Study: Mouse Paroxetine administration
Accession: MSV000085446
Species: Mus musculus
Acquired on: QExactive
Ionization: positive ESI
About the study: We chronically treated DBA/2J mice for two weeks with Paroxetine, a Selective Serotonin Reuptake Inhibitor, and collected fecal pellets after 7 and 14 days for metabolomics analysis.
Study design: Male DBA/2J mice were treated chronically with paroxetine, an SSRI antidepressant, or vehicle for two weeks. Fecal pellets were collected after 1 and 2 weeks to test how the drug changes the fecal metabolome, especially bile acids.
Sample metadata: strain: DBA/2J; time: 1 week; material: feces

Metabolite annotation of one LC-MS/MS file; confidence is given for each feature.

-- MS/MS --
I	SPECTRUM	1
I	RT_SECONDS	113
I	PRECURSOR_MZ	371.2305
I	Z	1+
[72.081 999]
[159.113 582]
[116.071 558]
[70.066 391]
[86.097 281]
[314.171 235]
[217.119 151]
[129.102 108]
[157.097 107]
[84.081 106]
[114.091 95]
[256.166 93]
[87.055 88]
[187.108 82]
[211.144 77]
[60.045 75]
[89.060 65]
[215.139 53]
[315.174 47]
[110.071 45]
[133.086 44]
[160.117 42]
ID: Likely formula C17H30N4O5 ([M+H]+, ion C17H31N4O5+). Likely class: Polypeptides.
Chance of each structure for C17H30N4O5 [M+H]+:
- CC(C)C(N)C(=O)NCC(=O)NC(C(=O)N1CCCC1C(=O)O)C(C)C (in silico) (16%)
- CC(C)C(NC(=O)CN)C(=O)NC(C(=O)N1CCCC1C(=O)O)C(C)C (in silico) (4%)
- other (80%)
Assigned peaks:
- 314.171 C14H24N3O5+
- 256.166 C12H22N3O3+
- 217.119 C9H17N2O4+
- 215.139 C10H19N2O3+
- 211.144 C11H19N2O2+
- 187.108 C8H15N2O3+
- 159.113 C7H15N2O2+
- 157.097 C7H13N2O2+
- 129.102 C6H13N2O+
- 116.071 C5H10NO2+
- 114.091 C6H12NO+
- 110.071 C5H8N3+
- 87.055 C3H7N2O+
- 86.097 C5H12N+
- 84.081 C5H10N+
- 72.081 C4H10N+
- 70.066 C4H8N+
- 60.045 C2H6NO+

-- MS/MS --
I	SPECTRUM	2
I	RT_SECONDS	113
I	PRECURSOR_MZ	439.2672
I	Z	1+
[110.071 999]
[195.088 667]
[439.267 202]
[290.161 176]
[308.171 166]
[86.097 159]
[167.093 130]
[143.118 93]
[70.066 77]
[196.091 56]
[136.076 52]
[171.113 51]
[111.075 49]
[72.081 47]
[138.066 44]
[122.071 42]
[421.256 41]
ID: Likely formula C20H34N6O5 ([M+H]+, ion C20H35N6O5+). Likely class: Polypeptides.
Assigned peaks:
- 439.267 precursor
- 421.256 C20H33N6O4+
- 308.171 C14H22N5O3+
- 290.161 C14H20N5O2+
- 195.088 C8H11N4O2+
- 171.113 C8H15N2O2+
- 167.093 C7H11N4O+
- 143.118 C7H15N2O+
- 138.066 C6H8N3O+
- 136.076 C8H10NO+
- 122.071 C6H8N3+
- 110.071 C5H8N3+
- 86.097 C5H12N+
- 72.081 C4H10N+
- 70.066 C4H8N+

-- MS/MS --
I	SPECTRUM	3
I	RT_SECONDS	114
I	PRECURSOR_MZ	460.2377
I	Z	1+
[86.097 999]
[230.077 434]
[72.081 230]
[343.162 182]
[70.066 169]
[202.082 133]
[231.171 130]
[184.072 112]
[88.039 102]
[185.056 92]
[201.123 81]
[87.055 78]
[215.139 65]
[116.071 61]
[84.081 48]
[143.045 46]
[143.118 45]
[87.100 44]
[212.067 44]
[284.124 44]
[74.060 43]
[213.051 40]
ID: Likely formula C19H33N5O8 ([M+H]+, ion C19H34N5O8+).
Assigned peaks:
- 343.162 C14H23N4O6+
- 284.124 C12H18N3O5+
- 231.171 C11H23N2O3+
- 230.077 C8H12N3O5+
- 215.139 C10H19N2O3+
- 213.051 C8H9N2O5+
- 212.067 C8H10N3O4+
- 202.082 C7H12N3O4+
- 201.123 C9H17N2O3+
- 185.056 C7H9N2O4+
- 184.072 C7H10N3O3+
- 143.118 C7H15N2O+
- 143.045 C5H7N2O3+
- 116.071 C5H10NO2+
- 88.039 C3H6NO2+
- 87.055 C3H7N2O+
- 86.097 C5H12N+
- 84.081 C5H10N+
- 74.060 C3H8NO+
- 72.081 C4H10N+
- 70.066 C4H8N+

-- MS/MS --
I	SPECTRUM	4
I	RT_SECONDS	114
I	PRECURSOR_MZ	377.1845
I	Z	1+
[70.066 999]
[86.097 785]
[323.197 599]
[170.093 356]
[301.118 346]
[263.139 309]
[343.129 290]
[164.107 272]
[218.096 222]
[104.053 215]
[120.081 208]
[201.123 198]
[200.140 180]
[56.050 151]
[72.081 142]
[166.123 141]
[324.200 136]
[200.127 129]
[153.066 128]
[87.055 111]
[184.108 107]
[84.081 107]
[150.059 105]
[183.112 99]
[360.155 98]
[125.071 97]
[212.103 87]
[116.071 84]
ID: Likely formula C15H28N4O5S ([M+H]+, ion C15H29N4O5S+).
Assigned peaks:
- 263.139 C14H19N2O3+
- 218.096 C8H16N3O2S+
- 212.103 C9H14N3O3+
- 201.123 C9H17N2O3+
- 200.140 C9H18N3O2+
- 184.108 C8H14N3O2+
- 183.112 C9H15N2O2+
- 170.093 C7H12N3O2+
- 166.123 C10H16NO+
- 164.107 C10H14NO+
- 153.066 C7H9N2O2+
- 150.059 C5H12NO2S+
- 125.071 C6H9N2O+
- 116.071 C5H10NO2+
- 104.053 C4H10NS+
- 87.055 C3H7N2O+
- 86.097 C5H12N+
- 84.081 C5H10N+
- 72.081 C4H10N+
- 70.066 C4H8N+
- 56.050 C3H6N+

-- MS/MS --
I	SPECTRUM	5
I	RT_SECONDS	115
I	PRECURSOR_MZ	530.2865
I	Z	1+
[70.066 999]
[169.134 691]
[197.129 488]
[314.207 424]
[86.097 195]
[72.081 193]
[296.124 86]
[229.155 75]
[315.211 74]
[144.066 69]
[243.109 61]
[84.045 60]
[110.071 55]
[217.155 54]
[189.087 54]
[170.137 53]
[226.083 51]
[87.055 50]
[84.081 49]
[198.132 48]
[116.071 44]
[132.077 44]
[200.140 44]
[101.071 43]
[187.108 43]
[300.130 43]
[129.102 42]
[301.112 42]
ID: Likely formula C23H39N5O9 ([M+H]+, ion C23H40N5O9+).
Assigned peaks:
- 314.207 C15H28N3O4+
- 296.124 C13H18N3O5+
- 229.155 C11H21N2O3+
- 226.083 C9H12N3O4+
- 217.155 C10H21N2O3+
- 200.140 C9H18N3O2+
- 197.129 C10H17N2O2+
- 189.087 C7H13N2O4+
- 187.108 C8H15N2O3+
- 169.134 C9H17N2O+
- 144.066 C6H10NO3+
- 132.077 C4H10N3O2+
- 129.102 C6H13N2O+
- 116.071 C5H10NO2+
- 110.071 C5H8N3+
- 101.071 C4H9N2O+
- 87.055 C3H7N2O+
- 86.097 C5H12N+
- 84.081 C5H10N+
- 84.045 C4H6NO+
- 72.081 C4H10N+
- 70.066 C4H8N+

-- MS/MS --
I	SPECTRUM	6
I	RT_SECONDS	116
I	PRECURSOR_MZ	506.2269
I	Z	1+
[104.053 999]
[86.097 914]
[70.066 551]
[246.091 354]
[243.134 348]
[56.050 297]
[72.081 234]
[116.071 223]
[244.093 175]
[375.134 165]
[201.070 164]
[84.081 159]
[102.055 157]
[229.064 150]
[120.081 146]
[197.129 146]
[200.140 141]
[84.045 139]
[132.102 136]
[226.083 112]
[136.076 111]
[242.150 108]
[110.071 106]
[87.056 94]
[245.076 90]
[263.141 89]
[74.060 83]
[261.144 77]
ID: Likely formula C20H35N5O8S ([M+H]+, ion C20H36N5O8S+).
Chance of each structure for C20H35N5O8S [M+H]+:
- CCC(C)C(NC(=O)C(CCC(=O)O)NC(=O)C(CC(N)=O)NC(=O)C(N)CCSC)C(=O)O (in silico) (9%)
- CSCCC(N)C(=O)NC(CC(N)=O)C(=O)NC(CCC(=O)O)C(=O)NC(CC(C)C)C(=O)O (in silico) (6%)
- other (85%)
Assigned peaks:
- 375.134 C14H23N4O6S+
- 261.144 C11H21N2O5+
- 244.093 C9H14N3O5+
- 243.134 C11H19N2O4+
- 242.150 C11H20N3O3+
- 226.083 C9H12N3O4+
- 200.140 C9H18N3O2+
- 197.129 C10H17N2O2+
- 136.076 C8H10NO+
- 132.102 C6H14NO2+
- 116.071 C5H10NO2+
- 110.071 C5H8N3+
- 104.053 C4H10NS+
- 102.055 C4H8NO2+
- 87.056 C3H7N2O+
- 86.097 C5H12N+
- 84.081 C5H10N+
- 84.045 C4H6NO+
- 74.060 C3H8NO+
- 72.081 C4H10N+
- 70.066 C4H8N+
- 56.050 C3H6N+

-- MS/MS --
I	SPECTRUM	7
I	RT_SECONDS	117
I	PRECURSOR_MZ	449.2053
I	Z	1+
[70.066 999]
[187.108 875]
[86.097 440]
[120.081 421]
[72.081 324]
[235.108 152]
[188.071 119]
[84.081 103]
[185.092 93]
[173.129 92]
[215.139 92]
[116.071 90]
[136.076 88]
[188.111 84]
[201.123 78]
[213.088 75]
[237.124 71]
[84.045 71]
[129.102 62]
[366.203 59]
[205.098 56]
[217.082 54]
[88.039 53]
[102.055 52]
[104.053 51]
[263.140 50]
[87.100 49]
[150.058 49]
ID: Likely formula C21H28N4O7 ([M+H]+, ion C21H29N4O7+). Likely class: Polypeptides.
Chance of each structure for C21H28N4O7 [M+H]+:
- CC(NC(=O)C1CCCN1C(=O)C(Cc1ccccc1)NC(=O)C(N)CC(=O)O)C(=O)O (in silico) (12%)
- other (88%)
Assigned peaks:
- 366.203 C18H28N3O5+
- 263.140 C14H19N2O3+
- 237.124 C12H17N2O3+
- 235.108 C12H15N2O3+
- 217.082 C8H13N2O5+
- 215.139 C10H19N2O3+
- 213.088 C9H13N2O4+
- 205.098 C11H13N2O2+
- 201.123 C9H17N2O3+
- 188.071 C11H10NO2+
- 187.108 C8H15N2O3+
- 185.092 C8H13N2O3+
- 173.129 C8H17N2O2+
- 136.076 C8H10NO+
- 129.102 C6H13N2O+
- 116.071 C5H10NO2+
- 102.055 C4H8NO2+
- 88.039 C3H6NO2+
- 86.097 C5H12N+
- 84.081 C5H10N+
- 84.045 C4H6NO+
- 72.081 C4H10N+
- 70.066 C4H8N+

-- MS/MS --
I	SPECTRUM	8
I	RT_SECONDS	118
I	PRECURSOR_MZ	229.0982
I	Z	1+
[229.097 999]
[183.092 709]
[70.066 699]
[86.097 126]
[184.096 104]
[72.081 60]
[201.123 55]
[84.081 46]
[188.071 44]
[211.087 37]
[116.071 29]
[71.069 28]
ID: Ion formula C13H13N2O2+; adduct and structure open.
Assigned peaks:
- 229.097 precursor
- 211.087 C13H11N2O+
- 188.071 C11H10NO2+
- 183.092 C12H11N2+
- 70.066 C4H8N+

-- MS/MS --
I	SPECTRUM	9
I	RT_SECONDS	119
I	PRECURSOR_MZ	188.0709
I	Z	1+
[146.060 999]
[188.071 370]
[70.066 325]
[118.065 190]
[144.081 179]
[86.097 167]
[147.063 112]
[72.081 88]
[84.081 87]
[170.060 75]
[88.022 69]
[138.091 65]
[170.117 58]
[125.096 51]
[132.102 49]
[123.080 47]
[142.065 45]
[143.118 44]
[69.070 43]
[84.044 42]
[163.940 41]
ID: Ion formula C11H10NO2+; adduct and structure open.
Assigned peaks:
- 188.071 precursor
- 170.060 C11H8NO+
- 146.060 C9H8NO+
- 144.081 C10H10N+
- 142.065 C10H8N+
- 118.065 C8H8N+
- 84.044 C4H6NO+

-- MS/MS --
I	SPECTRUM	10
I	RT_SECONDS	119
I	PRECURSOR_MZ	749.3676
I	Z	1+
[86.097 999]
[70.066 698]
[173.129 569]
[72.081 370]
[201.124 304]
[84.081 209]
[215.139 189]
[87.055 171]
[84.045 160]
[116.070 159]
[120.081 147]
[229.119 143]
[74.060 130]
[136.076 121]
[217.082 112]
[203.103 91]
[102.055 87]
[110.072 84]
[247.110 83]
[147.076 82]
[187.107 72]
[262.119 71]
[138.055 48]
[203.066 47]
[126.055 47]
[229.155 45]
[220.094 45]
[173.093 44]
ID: The ion is best explained as C29H57N4O18+.
Assigned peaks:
- 262.119 C13H16N3O3+
- 229.155 C11H21N2O3+
- 229.119 C10H17N2O4+
- 220.094 C7H14N3O5+
- 217.082 C8H13N2O5+
- 215.139 C10H19N2O3+
- 203.103 C8H15N2O4+
- 203.066 C7H11N2O5+
- 201.124 C9H17N2O3+
- 187.107 C8H15N2O3+
- 173.129 C8H17N2O2+
- 173.093 C7H13N2O3+
- 147.076 C5H11N2O3+
- 138.055 C7H8NO2+
- 136.076 C8H10NO+
- 126.055 C6H8NO2+
- 116.070 C5H10NO2+
- 110.072 C5H8N3+
- 102.055 C4H8NO2+
- 87.055 C3H7N2O+
- 86.097 C5H12N+
- 84.081 C5H10N+
- 84.045 C4H6NO+
- 74.060 C3H8NO+
- 72.081 C4H10N+
- 70.066 C4H8N+

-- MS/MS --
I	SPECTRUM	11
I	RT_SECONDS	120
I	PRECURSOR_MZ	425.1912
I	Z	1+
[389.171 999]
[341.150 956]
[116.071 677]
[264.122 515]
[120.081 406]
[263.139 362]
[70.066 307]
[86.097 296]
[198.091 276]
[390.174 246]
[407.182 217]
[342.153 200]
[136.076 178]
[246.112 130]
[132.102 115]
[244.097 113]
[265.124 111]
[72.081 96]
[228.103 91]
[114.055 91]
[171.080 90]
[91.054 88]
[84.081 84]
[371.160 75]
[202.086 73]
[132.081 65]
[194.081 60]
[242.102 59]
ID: Likely formula C20H28N2O8 ([M+H]+, ion C20H29N2O8+). Likely class: Carboxylic acids and derivatives.
Chance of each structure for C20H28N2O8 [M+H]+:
- O=C(CNC(Cc1ccccc1)C(=O)N1CCCC1C(=O)O)C(O)C(O)C(O)CO (in silico) (13%)
- O=C(O)C1CCCN1C(=O)C(Cc1ccccc1)NCC1(O)OC(CO)C(O)C1O (in silico) (4%)
- other (83%)
Assigned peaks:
- 407.182 C20H27N2O7+
- 389.171 C20H25N2O6+
- 371.160 C20H23N2O5+
- 341.150 C19H21N2O4+
- 264.122 C14H18NO4+
- 263.139 C14H19N2O3+
- 246.112 C14H16NO3+
- 244.097 C14H14NO3+
- 242.102 C11H16NO5+
- 228.103 C14H14NO2+
- 202.086 C12H12NO2+
- 198.091 C13H12NO+
- 194.081 C10H12NO3+
- 171.080 C12H11O+
- 136.076 C8H10NO+
- 132.102 C6H14NO2+
- 132.081 C9H10N+
- 116.071 C5H10NO2+
- 114.055 C5H8NO2+
- 91.054 C7H7+
- 86.097 C5H12N+
- 84.081 C5H10N+
- 72.081 C4H10N+
- 70.066 C4H8N+

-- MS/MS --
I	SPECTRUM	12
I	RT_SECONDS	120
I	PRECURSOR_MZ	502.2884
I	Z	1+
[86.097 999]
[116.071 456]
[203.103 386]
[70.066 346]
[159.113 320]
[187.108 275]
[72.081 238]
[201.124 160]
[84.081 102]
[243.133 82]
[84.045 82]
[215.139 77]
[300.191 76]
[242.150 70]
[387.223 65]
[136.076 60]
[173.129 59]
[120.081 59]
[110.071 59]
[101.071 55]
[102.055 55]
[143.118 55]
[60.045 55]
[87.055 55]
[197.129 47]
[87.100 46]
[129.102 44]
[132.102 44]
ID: Likely formula C22H39N5O8 ([M+H]+, ion C22H40N5O8+).
Assigned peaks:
- 387.223 C17H31N4O6+
- 300.191 C14H26N3O4+
- 243.133 C11H19N2O4+
- 242.150 C11H20N3O3+
- 215.139 C10H19N2O3+
- 203.103 C8H15N2O4+
- 201.124 C9H17N2O3+
- 197.129 C10H17N2O2+
- 187.108 C8H15N2O3+
- 173.129 C8H17N2O2+
- 159.113 C7H15N2O2+
- 143.118 C7H15N2O+
- 136.076 C8H10NO+
- 132.102 C6H14NO2+
- 129.102 C6H13N2O+
- 116.071 C5H10NO2+
- 110.071 C5H8N3+
- 102.055 C4H8NO2+
- 101.071 C4H9N2O+
- 87.055 C3H7N2O+
- 86.097 C5H12N+
- 84.081 C5H10N+
- 84.045 C4H6NO+
- 72.081 C4H10N+
- 70.066 C4H8N+
- 60.045 C2H6NO+

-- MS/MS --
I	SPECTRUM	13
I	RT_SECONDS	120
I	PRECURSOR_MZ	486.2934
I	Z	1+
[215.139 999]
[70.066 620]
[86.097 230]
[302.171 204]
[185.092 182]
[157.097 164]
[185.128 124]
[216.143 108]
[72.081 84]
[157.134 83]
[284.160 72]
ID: Likely formula C22H39N5O7 ([M+H]+, ion C22H40N5O7+).
Chance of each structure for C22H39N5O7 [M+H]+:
- CC(C)CC(NC(=O)C(C)N)C(=O)NC(CO)C(=O)N1CCCC1C(=O)NC(C(=O)O)C(C)C (in silico) (6%)
- CC(C)CC(N)C(=O)NC(C)C(=O)NC(CO)C(=O)N1CCCC1C(=O)NC(C(=O)O)C(C)C (in silico) (6%)
- other (88%)
Assigned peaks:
- 302.171 C13H24N3O5+
- 284.160 C13H22N3O4+
- 215.139 C10H19N2O3+
- 185.128 C9H17N2O2+
- 185.092 C8H13N2O3+
- 157.134 C8H17N2O+
- 157.097 C7H13N2O2+
- 86.097 C5H12N+
- 72.081 C4H10N+
- 70.066 C4H8N+

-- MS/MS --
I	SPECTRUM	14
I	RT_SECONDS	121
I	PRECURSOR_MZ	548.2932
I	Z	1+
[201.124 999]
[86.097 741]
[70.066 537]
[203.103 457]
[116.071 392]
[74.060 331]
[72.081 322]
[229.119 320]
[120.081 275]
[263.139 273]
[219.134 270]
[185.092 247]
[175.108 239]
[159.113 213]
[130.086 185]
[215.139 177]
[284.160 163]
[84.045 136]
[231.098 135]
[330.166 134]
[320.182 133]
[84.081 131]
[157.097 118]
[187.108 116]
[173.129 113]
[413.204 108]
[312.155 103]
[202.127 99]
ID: Likely formula C23H41N5O10 ([M+H]+, ion C23H42N5O10+).
Assigned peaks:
- 413.204 C18H29N4O7+
- 330.166 C14H24N3O6+
- 320.182 C13H26N3O6+
- 312.155 C14H22N3O5+
- 284.160 C13H22N3O4+
- 263.139 C14H19N2O3+
- 231.098 C9H15N2O5+
- 229.119 C10H17N2O4+
- 219.134 C9H19N2O4+
- 215.139 C10H19N2O3+
- 203.103 C8H15N2O4+
- 201.124 C9H17N2O3+
- 187.108 C8H15N2O3+
- 185.092 C8H13N2O3+
- 175.108 C7H15N2O3+
- 173.129 C8H17N2O2+
- 159.113 C7H15N2O2+
- 157.097 C7H13N2O2+
- 130.086 C6H12NO2+
- 116.071 C5H10NO2+
- 86.097 C5H12N+
- 84.081 C5H10N+
- 84.045 C4H6NO+
- 74.060 C3H8NO+
- 72.081 C4H10N+
- 70.066 C4H8N+

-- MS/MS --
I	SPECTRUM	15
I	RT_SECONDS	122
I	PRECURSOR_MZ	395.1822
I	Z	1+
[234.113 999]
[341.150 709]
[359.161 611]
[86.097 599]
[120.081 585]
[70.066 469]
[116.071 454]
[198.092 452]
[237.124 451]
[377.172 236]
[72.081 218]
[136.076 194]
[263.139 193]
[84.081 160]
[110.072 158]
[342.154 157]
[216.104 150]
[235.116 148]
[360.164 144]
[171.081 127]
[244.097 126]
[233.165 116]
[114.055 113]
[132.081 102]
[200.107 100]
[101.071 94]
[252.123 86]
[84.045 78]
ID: Likely formula C19H26N2O7 ([M+H]+, ion C19H27N2O7+). Likely class: Carboxylic acids and derivatives.
Assigned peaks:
- 377.172 C19H25N2O6+
- 359.161 C19H23N2O5+
- 341.150 C19H21N2O4+
- 263.139 C14H19N2O3+
- 252.123 C13H18NO4+
- 244.097 C14H14NO3+
- 237.124 C12H17N2O3+
- 234.113 C13H16NO3+
- 233.165 C14H21N2O+
- 200.107 C13H14NO+
- 198.092 C13H12NO+
- 171.081 C12H11O+
- 136.076 C8H10NO+
- 132.081 C9H10N+
- 116.071 C5H10NO2+
- 114.055 C5H8NO2+
- 101.071 C4H9N2O+
- 86.097 C5H12N+
- 84.081 C5H10N+
- 84.045 C4H6NO+
- 72.081 C4H10N+
- 70.066 C4H8N+

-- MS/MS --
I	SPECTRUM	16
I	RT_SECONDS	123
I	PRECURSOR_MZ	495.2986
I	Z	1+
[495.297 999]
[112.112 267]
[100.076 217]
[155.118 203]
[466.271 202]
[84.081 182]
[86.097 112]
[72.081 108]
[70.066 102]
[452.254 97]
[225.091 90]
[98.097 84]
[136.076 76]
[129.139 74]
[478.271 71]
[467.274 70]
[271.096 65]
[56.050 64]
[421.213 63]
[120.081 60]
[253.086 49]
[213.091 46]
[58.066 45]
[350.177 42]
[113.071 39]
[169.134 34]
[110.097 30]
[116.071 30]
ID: Likely formula C28H38N4O4 ([M+H]+, ion C28H39N4O4+).
Chance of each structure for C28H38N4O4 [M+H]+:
- O=C1CC2NCCCNCCCCN(CCCN1)C(=O)CCc1ccc(O)c(c1)Oc1ccc2cc1 (in silico) (17%)
- O=C1CC2NCCCNCCCCN(CCCN1)C(=O)C(Cc1ccc(O)cc1)c1cc2ccc1O (in silico) (3%)
- other (80%)
Assigned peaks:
- 495.297 precursor
- 478.271 C28H36N3O4+
- 466.271 C27H36N3O4+
- 452.254 C26H34N3O4+
- 421.213 C25H29N2O4+
- 350.177 C22H24NO3+
- 271.096 C16H15O4+
- 253.086 C16H13O3+
- 225.091 C15H13O2+
- 213.091 C14H13O2+
- 169.134 C9H17N2O+
- 155.118 C8H15N2O+
- 136.076 C8H10NO+
- 129.139 C7H17N2+
- 116.071 C5H10NO2+
- 113.071 C5H9N2O+
- 112.112 C7H14N+
- 110.097 C7H12N+
- 100.076 C5H10NO+
- 98.097 C6H12N+
- 86.097 C5H12N+
- 84.081 C5H10N+
- 72.081 C4H10N+
- 70.066 C4H8N+
- 58.066 C3H8N+
- 56.050 C3H6N+

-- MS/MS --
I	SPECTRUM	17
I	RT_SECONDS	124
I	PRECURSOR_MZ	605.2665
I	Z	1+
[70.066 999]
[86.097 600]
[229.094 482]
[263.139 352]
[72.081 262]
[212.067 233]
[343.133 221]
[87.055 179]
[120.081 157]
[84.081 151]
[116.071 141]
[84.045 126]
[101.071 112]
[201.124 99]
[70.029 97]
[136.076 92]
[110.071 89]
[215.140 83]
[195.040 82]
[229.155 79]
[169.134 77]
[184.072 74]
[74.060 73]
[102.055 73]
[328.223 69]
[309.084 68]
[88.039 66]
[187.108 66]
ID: Likely formula C26H36N8O9 ([M+H]+, ion C26H37N8O9+).
Chance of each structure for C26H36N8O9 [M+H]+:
- NC(=O)CC(N)C(=O)NC(CC(N)=O)C(=O)NC(CC(N)=O)C(=O)N1CCCC1C(=O)NC(Cc1ccccc1)C(=O)O (in silico) (22%)
- other (78%)
Assigned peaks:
- 263.139 C14H19N2O3+
- 229.155 C11H21N2O3+
- 215.140 C10H19N2O3+
- 201.124 C9H17N2O3+
- 195.040 C8H7N2O4+
- 187.108 C8H15N2O3+
- 184.072 C7H10N3O3+
- 169.134 C9H17N2O+
- 136.076 C8H10NO+
- 116.071 C5H10NO2+
- 110.071 C5H8N3+
- 102.055 C4H8NO2+
- 101.071 C4H9N2O+
- 88.039 C3H6NO2+
- 87.055 C3H7N2O+
- 86.097 C5H12N+
- 84.081 C5H10N+
- 84.045 C4H6NO+
- 74.060 C3H8NO+
- 72.081 C4H10N+
- 70.066 C4H8N+
- 70.029 C3H4NO+

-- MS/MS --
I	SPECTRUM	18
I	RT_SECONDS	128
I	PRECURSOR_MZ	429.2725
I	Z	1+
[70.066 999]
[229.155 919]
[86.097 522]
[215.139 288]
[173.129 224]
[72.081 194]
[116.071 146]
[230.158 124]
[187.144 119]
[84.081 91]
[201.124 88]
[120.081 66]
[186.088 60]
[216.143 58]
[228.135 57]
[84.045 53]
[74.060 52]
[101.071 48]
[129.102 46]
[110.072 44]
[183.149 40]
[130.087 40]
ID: Likely formula C20H36N4O6 ([M+H]+, ion C20H37N4O6+).
Chance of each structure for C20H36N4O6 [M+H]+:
- CCC(C)C(NC(=O)C1CCCN1C(=O)C(NC(=O)C(N)C(C)O)C(C)C)C(=O)O (in silico) (9%)
- CC(C)CC(NC(=O)C1CCCN1C(=O)C(NC(=O)C(N)C(C)O)C(C)C)C(=O)O (in silico) (3%)
- other (88%)
Assigned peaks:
- 229.155 C11H21N2O3+
- 228.135 C10H18N3O3+
- 215.139 C10H19N2O3+
- 201.124 C9H17N2O3+
- 187.144 C9H19N2O2+
- 186.088 C7H12N3O3+
- 183.149 C10H19N2O+
- 173.129 C8H17N2O2+
- 130.087 C6H12NO2+
- 129.102 C6H13N2O+
- 116.071 C5H10NO2+
- 110.072 C5H8N3+
- 101.071 C4H9N2O+
- 86.097 C5H12N+
- 84.081 C5H10N+
- 84.045 C4H6NO+
- 74.060 C3H8NO+
- 72.081 C4H10N+
- 70.066 C4H8N+

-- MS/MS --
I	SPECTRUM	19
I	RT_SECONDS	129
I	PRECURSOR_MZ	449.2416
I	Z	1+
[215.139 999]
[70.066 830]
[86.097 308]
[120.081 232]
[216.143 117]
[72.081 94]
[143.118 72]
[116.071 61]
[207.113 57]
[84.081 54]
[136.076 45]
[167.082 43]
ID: Likely formula C22H32N4O6 ([M+H]+, ion C22H33N4O6+).
Chance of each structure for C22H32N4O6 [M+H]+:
- CC(C)C(NC(=O)C1CCCN1C(=O)C(CO)NC(=O)C(N)Cc1ccccc1)C(=O)O (in silico) (17%)
- CC(C)C(NC(=O)C1CCCN1C(=O)C(Cc1ccccc1)NC(=O)C(N)CO)C(=O)O (in silico) (3%)
- other (80%)
Assigned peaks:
- 215.139 C10H19N2O3+
- 207.113 C11H15N2O2+
- 167.082 C8H11N2O2+
- 143.118 C7H15N2O+
- 136.076 C8H10NO+
- 116.071 C5H10NO2+
- 86.097 C5H12N+
- 84.081 C5H10N+
- 72.081 C4H10N+
- 70.066 C4H8N+

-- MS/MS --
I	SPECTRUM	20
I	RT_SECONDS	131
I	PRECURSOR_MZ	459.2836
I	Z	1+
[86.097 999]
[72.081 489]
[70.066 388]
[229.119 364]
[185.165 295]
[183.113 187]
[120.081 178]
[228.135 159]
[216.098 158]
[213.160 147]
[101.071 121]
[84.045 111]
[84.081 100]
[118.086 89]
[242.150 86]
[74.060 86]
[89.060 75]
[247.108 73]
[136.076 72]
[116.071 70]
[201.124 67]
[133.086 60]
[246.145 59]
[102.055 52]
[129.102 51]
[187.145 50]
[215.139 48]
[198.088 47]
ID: Likely formula C21H38N4O7 ([M+H]+, ion C21H39N4O7+).
Chance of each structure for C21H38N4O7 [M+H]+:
- CC(C)CC(NC(=O)C(NC(=O)C(N)CCC(=O)O)C(C)C)C(=O)NC(C(=O)O)C(C)C (in silico) (16%)
- other (84%)
Assigned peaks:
- 247.108 C13H15N2O3+
- 246.145 C10H20N3O4+
- 242.150 C11H20N3O3+
- 229.119 C10H17N2O4+
- 228.135 C10H18N3O3+
- 216.098 C8H14N3O4+
- 215.139 C10H19N2O3+
- 213.160 C11H21N2O2+
- 201.124 C9H17N2O3+
- 198.088 C8H12N3O3+
- 187.145 C9H19N2O2+
- 185.165 C10H21N2O+
- 183.113 C9H15N2O2+
- 136.076 C8H10NO+
- 133.086 C6H13O3+
- 129.102 C6H13N2O+
- 118.086 C5H12NO2+
- 116.071 C5H10NO2+
- 102.055 C4H8NO2+
- 101.071 C4H9N2O+
- 89.060 C4H9O2+
- 86.097 C5H12N+
- 84.081 C5H10N+
- 84.045 C4H6NO+
- 74.060 C3H8NO+
- 72.081 C4H10N+
- 70.066 C4H8N+

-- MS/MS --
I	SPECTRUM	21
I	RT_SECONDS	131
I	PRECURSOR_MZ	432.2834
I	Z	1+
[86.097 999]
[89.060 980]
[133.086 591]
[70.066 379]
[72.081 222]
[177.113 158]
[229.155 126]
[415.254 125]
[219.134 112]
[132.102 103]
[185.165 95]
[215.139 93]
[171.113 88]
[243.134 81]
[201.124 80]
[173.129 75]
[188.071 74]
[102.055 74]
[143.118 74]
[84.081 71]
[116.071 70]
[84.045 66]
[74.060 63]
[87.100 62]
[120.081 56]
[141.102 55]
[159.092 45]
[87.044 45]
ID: Ion formula C18H42NO10+; adduct and structure open. Likely class: Organooxygen compounds.
Assigned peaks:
- 415.254 C18H39O10+
- 188.071 C11H10NO2+
- 177.113 C8H17O4+
- 133.086 C6H13O3+
- 89.060 C4H9O2+
- 87.044 C4H7O2+

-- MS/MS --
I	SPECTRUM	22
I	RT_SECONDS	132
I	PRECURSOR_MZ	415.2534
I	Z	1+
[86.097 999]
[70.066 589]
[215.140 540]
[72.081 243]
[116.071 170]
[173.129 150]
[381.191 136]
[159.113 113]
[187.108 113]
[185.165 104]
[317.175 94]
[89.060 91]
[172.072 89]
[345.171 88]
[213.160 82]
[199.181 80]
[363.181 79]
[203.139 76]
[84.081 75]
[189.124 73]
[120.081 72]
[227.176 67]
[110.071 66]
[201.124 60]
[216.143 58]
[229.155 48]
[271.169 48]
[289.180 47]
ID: Likely formula C19H34N4O6 ([M+H]+, ion C19H35N4O6+).
Assigned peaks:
- 229.155 C11H21N2O3+
- 227.176 C12H23N2O2+
- 215.140 C10H19N2O3+
- 213.160 C11H21N2O2+
- 203.139 C9H19N2O3+
- 201.124 C9H17N2O3+
- 199.181 C11H23N2O+
- 189.124 C8H17N2O3+
- 187.108 C8H15N2O3+
- 185.165 C10H21N2O+
- 173.129 C8H17N2O2+
- 172.072 C6H10N3O3+
- 159.113 C7H15N2O2+
- 116.071 C5H10NO2+
- 110.071 C5H8N3+
- 89.060 C4H9O2+
- 86.097 C5H12N+
- 84.081 C5H10N+
- 72.081 C4H10N+
- 70.066 C4H8N+
